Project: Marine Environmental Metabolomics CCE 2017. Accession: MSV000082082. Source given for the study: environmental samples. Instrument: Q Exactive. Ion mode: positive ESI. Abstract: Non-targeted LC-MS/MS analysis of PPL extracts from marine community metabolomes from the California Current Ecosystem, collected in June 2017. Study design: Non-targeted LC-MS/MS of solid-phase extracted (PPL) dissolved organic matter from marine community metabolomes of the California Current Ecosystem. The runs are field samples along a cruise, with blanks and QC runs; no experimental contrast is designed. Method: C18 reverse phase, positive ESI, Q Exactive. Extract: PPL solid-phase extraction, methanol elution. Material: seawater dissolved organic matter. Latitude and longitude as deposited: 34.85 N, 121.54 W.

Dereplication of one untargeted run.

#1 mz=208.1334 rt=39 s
{"ions": [[84.9598,2],[87.0443,1,"C4H7O2+ (C8H11N lost)"],[88.0216,2],[107.0490,1,"C7H7O+ (C5H11NO lost)"],[143.9969,1],[146.1179,2],[148.0753,1,"C9H10NO+ (C3H8O lost)"],[148.1122,1,"C10H14N+ (C2H4O2 lost)"],[149.0598,10,"C9H9O2+ (C3H9N lost)"],[150.0549,1,"C8H8NO2+ (C4H10 lost)"],[150.0917,1,"C9H12NO+ (C3H6O lost)"],[162.0911,3,"C10H12NO+ (C2H6O lost)"],[162.1277,1,"C11H16N+ (CH2O2 lost)"],[164.1070,1,"C10H14NO+ (C2H4O lost)"],[176.1073,1,"C11H14NO+ (CH4O lost)"],[180.1014,1,"C10H14NO2+ (C2H4 lost)"],[190.0857,4],[190.1225,6,"C12H16NO+ (H2O lost)"],[208.1333,100,"C12H18NO2+ (precursor)"]]}
Ion formula C12H18NO2+; adduct and structure open. Estimated probability 0.98.

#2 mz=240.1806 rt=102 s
{"ions": [[89.0598,54,"C4H9O2+ (C6H17NO3 lost)"],[107.0702,5,"C4H11O3+ (C6H15NO2 lost)"],[133.0860,35],[151.0965,7,"C6H15O4+ (C4H11NO lost)"],[177.1118,6,"C8H17O4+ (C2H9NO lost)"],[180.1383,4],[194.0808,2],[195.1229,100,"C8H19O5+ (C2H7N lost)"],[216.9154,2],[222.0760,4],[222.1112,3],[222.1491,5]]}
Likely formula C10H22O5 ([M+NH4]+, ion C10H26NO5+). Class: Organooxygen compounds. Estimated probability 0.94.
Structure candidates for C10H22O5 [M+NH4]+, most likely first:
- 3,6,9,12-Tetraoxatetradecan-1-ol, CCOCCOCCOCCOCCO: 0.43
- not listed: 0.57

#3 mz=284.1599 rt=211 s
{"ions": [[110.0711,3,"C5H8N3+ (C8H14O4 lost)"],[111.0806,2,"C7H11O+ (C6H11N3O3 lost)"],[112.0870,2,"C5H10N3+ (C8H12O4 lost)"],[126.1025,2,"C6H12N3+ (C7H10O4 lost)"],[138.0663,2,"C6H8N3O+ (C7H14O3 lost)"],[156.0768,3,"C6H10N3O2+ (C7H12O2 lost)"],[170.0925,11,"C7H12N3O2+ (C6H10O2 lost)"],[180.1131,1,"C9H14N3O+ (C4H8O3 lost)"],[204.1501,2,"C12H18N3+ (CH4O4 lost)"],[206.1302,1],[220.0963,2,"C12H14NO3+ (CH8N2O lost)"],[222.1614,4],[224.1037,3,"C10H14N3O3+ (C3H8O lost)"],[224.1651,2],[238.1082,2,"C12H16NO4+ (CH6N2 lost)"],[240.1346,3,"C11H18N3O3+ (C2H4O lost)"],[240.1717,2,"C12H22N3O2+ (CO2 lost)"],[248.1405,5,"C13H18N3O2+ (2 H2O lost)"],[266.1068,4],[266.1503,28,"C13H20N3O3+ (H2O lost)"],[266.1750,1],[284.1604,100,"C13H22N3O4+ (precursor)"]]}
Ion formula probably C13H22N3O4+. Estimated probability 0.85.

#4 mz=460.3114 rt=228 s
{"ions": [[87.0441,4,"C4H7O2+"],[89.0598,100,"C4H9O2+"],[95.0491,2],[133.0859,88,"C6H13O3+"],[177.1121,37,"C8H17O4+"],[221.1387,7,"C10H21O5+"],[283.1767,3],[305.1017,3],[347.1129,3],[361.1276,8],[371.2289,7,"C16H35O9+ (C4H11NO lost)"],[379.0962,4],[379.1386,9],[389.1214,4],[389.1650,3],[397.1498,4],[407.1328,8],[415.2536,35,"C18H39O10+ (C2H7N lost)"],[425.1463,4],[442.1546,7],[442.1876,3],[447.3456,3]]}
Likely formula C20H42O10 ([M+NH4]+, ion C20H46NO10+). Estimated probability 0.94.

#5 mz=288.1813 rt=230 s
{"ions": [[98.0598,2],[114.1026,13,"C5H12N3+ (C10H10N2O lost)"],[115.0866,7,"C5H11N2O+ (C10H11N3 lost)"],[130.0651,36,"C9H8N+ (C6H14N4O lost)"],[131.1283,1],[140.0818,6,"C6H10N3O+ (C9H12N2 lost)"],[150.1276,4,"C10H16N+ (C5H6N4O lost)"],[158.0605,3,"C10H8NO+ (C5H14N4 lost)"],[159.0918,5,"C10H11N2+ (C5H11N3O lost)"],[187.0865,4,"C11H11N2O+ (C4H11N3 lost)"],[200.0804,1],[212.1428,2],[226.1330,2],[228.1497,33,"C14H18N3+ (CH4N2O lost)"],[229.1336,50,"C14H17N2O+ (CH5N3 lost)"],[246.1606,3,"C14H20N3O+ (CH2N2 lost)"],[254.1277,3],[271.1550,31,"C15H19N4O+ (NH3 lost)"],[288.1810,100,"C15H22N5O+ (precursor)"]]}
Likely formula C15H21N5O ([M+H]+, ion C15H22N5O+). Estimated probability 0.99.
Structure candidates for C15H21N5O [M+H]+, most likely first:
- NC(N)=NCCCCNC(=O)Cc1c[nH]c2ccccc12: 0.48
- not listed: 0.52

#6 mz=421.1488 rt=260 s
{"ions": [[83.0494,15,"C5H7O+"],[199.1117,15,"C14H15O+"],[223.1124,17,"C16H15O+ (C5H10O8 lost)"],[255.1385,16,"C17H19O2+ (C4H6O7 lost)"],[265.1222,17,"C18H17O2+ (C3H8O7 lost)"],[269.1172,17,"C17H17O3+ (C4H8O6 lost)"],[283.1329,19,"C18H19O3+ (C3H6O6 lost)"],[297.1120,18,"C18H17O4+ (C3H8O5 lost)"],[297.1488,19,"C19H21O3+ (C2H4O6 lost)"],[311.1275,24,"C19H19O4+ (C2H6O5 lost)"],[313.1437,15,"C19H21O4+ (C2H4O5 lost)"],[329.1392,24,"C19H21O5+ (C2H4O4 lost)"],[339.1234,28,"C20H19O5+ (CH6O4 lost)"],[339.1608,20],[357.1343,38,"C20H21O6+ (CH2O2 + H2O lost)"],[357.1722,18],[375.1403,21],[385.1267,28,"C21H21O7+ (2 H2O lost)"],[385.1686,16],[403.1384,54,"C21H23O8+ (H2O lost)"],[403.1841,16],[421.1512,100,"C21H25O9+ (precursor)"]]}
Ion formula C21H25O9+; adduct and structure open. Estimated probability 0.97.

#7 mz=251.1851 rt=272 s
{"ions": [[117.0911,100,"C6H13O2+ (C6H14O3 lost)"],[124.0756,9],[131.0858,7,"C10H11+ (C2H16O5 lost)"],[135.1171,7,"C10H15+ (C2H12O5 lost)"],[138.0914,9],[145.1014,9],[149.0599,7],[149.0961,7,"C10H13O+ (C2H14O4 lost)"],[159.0802,7],[159.1170,11],[163.0753,9],[163.1119,9,"C11H15O+ (CH12O4 lost)"],[175.1324,11,"C9H19O3+ (C3H8O2 lost)"],[177.0911,11],[187.1122,10],[191.1058,9],[205.0865,8],[205.1214,17],[215.1077,7],[219.1138,7],[233.1184,14],[251.1813,30]]}
Likely formula C12H26O5 ([M+H]+, ion C12H27O5+). Estimated probability 0.97.

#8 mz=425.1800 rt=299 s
{"ions": [[107.0858,20,"C8H11+"],[173.0964,21,"C12H13O+"],[229.1215,27,"C15H17O2+ (C6H12O7 lost)"],[255.1380,21,"C17H19O2+ (C4H10O7 lost)"],[297.1479,26,"C19H21O3+ (C2H8O6 lost)"],[301.1427,26,"C18H21O4+ (C3H8O5 lost)"],[315.1226,27,"C18H19O5+ (C3H10O4 lost)"],[315.1590,30,"C19H23O4+ (C2H6O5 lost)"],[325.1433,32,"C20H21O4+ (CH8O5 lost)"],[329.1389,28,"C19H21O5+ (C2H8O4 lost)"],[333.1337,23,"C18H21O6+ (C3H8O3 lost)"],[343.1180,25,"C19H19O6+ (C2H10O3 lost)"],[343.1549,33,"C20H23O5+ (CH6O4 lost)"],[361.1275,34,"C19H21O7+ (C2H8O2 lost)"],[361.1662,45,"C20H25O6+ (CH2O2 + H2O lost)"],[371.1509,32],[379.1395,22,"C19H23O8+ (C2H6O lost)"],[389.1212,22],[389.1635,42],[407.1319,22],[407.1790,39],[425.1823,100,"C21H29O9+ (precursor)"]]}
Ion formula C21H29O9+; adduct and structure open. Another ion of the same compound would help confirm this. Estimated probability 0.96.

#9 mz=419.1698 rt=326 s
{"ions": [[109.0649,14,"C7H9O+"],[119.0855,10,"C9H11+"],[209.1330,10,"C16H17+"],[211.1122,9,"C15H15O+"],[223.1488,9,"C17H19+ (C5H8O8 lost)"],[253.1223,11,"C17H17O2+ (C5H10O6 lost)"],[267.1381,10,"C18H19O2+ (C4H8O6 lost)"],[281.1538,14,"C19H21O2+ (C3H6O6 lost)"],[295.1324,15,"C19H19O3+ (C3H8O5 lost)"],[309.1481,18,"C20H21O3+ (C2H6O5 lost)"],[313.1446,10,"C19H21O4+ (C3H6O4 lost)"],[327.1586,17,"C20H23O4+ (C2H4O4 lost)"],[337.1419,17],[337.1805,11],[355.1543,25,"C21H23O5+ (CH2O2 + H2O lost)"],[355.1924,13],[373.1653,16,"C21H25O6+ (CH2O2 lost)"],[383.1486,15,"C22H23O6+ (2 H2O lost)"],[383.1873,12],[401.1584,36,"C22H25O7+ (H2O lost)"],[401.2008,11],[419.1726,100,"C22H27O8+ (precursor)"]]}
Ion formula probably C22H27O8+. Estimated probability 0.73.

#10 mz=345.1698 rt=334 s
{"ions": [[119.0855,3],[145.1010,4,"C11H13+"],[157.1013,4],[159.1168,4],[171.1174,3],[195.1169,3],[197.0964,4],[211.1118,4,"C15H15O+ (C5H10O4 lost)"],[225.1275,4],[225.1642,4],[235.1495,10],[253.1595,8,"C18H21O+ (C2H4O4 lost)"],[267.1382,4,"C18H19O2+ (C2H6O3 lost)"],[271.1693,5,"C18H23O2+ (C2H2O3 lost)"],[273.1662,3],[281.1537,27,"C19H21O2+ (CH2O2 + H2O lost)"],[299.1281,4],[299.1640,13,"C19H23O3+ (CH2O2 lost)"],[309.1478,12,"C20H21O3+ (2 H2O lost)"],[327.1254,6],[327.1592,100,"C20H23O4+ (H2O lost)"],[345.1715,49,"C20H25O5+ (precursor)"]]}
Ion formula C20H25O5+; adduct and structure open. Estimated probability 1.00.

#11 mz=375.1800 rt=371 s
{"ions": [[109.0648,14,"C7H9O+"],[133.1013,11,"C10H13+"],[159.0808,14,"C11H11O+"],[171.1168,15,"C13H15+"],[183.1166,14,"C14H15+ (C7H12O6 lost)"],[209.1330,15,"C16H17+ (C5H10O6 lost)"],[227.1067,11,"C15H15O2+ (C6H12O4 lost)"],[255.1374,11,"C17H19O2+ (C4H8O4 lost)"],[269.1534,17,"C18H21O2+ (C3H6O4 lost)"],[283.1340,17,"C18H19O3+ (C3H8O3 lost)"],[283.1695,16,"C19H23O2+ (C2H4O4 lost)"],[293.1179,11,"C19H17O3+ (C2H10O3 lost)"],[297.1478,14,"C19H21O3+ (C2H6O3 lost)"],[311.1266,14,"C19H19O4+ (C2H8O2 lost)"],[311.1634,30,"C20H23O3+ (CH2O2 + H2O lost)"],[315.1592,12,"C19H23O4+ (C2H4O2 lost)"],[329.1382,13,"C19H21O5+ (C2H6O lost)"],[329.1743,26,"C20H25O4+ (CH2O2 lost)"],[339.1604,12,"C21H23O4+ (2 H2O lost)"],[357.1322,22],[357.1704,41,"C21H25O5+ (H2O lost)"],[375.1798,100,"C21H27O6+ (precursor)"]]}
Ion formula C21H27O6+; adduct and structure open. Estimated probability 1.00.

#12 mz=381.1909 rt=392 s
{"ions": [[119.0861,29,"C9H11+"],[145.1013,24,"C11H13+"],[159.1171,24,"C12H15+"],[215.1070,27,"C14H15O2+ (C6H14O5 lost)"],[217.1229,27,"C14H17O2+ (C6H12O5 lost)"],[243.1372,31,"C16H19O2+ (C4H10O5 lost)"],[253.1592,24,"C18H21O+ (C2H8O6 lost)"],[255.1747,25,"C18H23O+ (C2H6O6 lost)"],[257.1535,36,"C17H21O2+ (C3H8O5 lost)"],[261.1121,32,"C15H17O4+ (C5H12O3 lost)"],[271.1332,28,"C17H19O3+ (C3H10O4 lost)"],[271.1693,42,"C18H23O2+ (C2H6O5 lost)"],[281.1536,24,"C19H21O2+ (CH8O5 lost)"],[289.1443,25,"C17H21O4+ (C3H8O3 lost)"],[299.1635,64,"C19H23O3+ (CH6O4 lost)"],[317.1388,28,"C18H21O5+ (C2H8O2 lost)"],[317.1747,100,"C19H25O4+ (CH2O2 + H2O lost)"],[327.1598,28,"C20H23O4+ (3 H2O lost)"],[335.1855,23,"C19H27O5+ (CH2O2 lost)"],[345.1701,67,"C20H25O5+ (2 H2O lost)"],[363.1432,34],[363.1817,68,"C20H27O6+ (H2O lost)"]]}
Likely formula C20H28O7 ([M+H]+, ion C20H29O7+). Estimated probability 0.91.
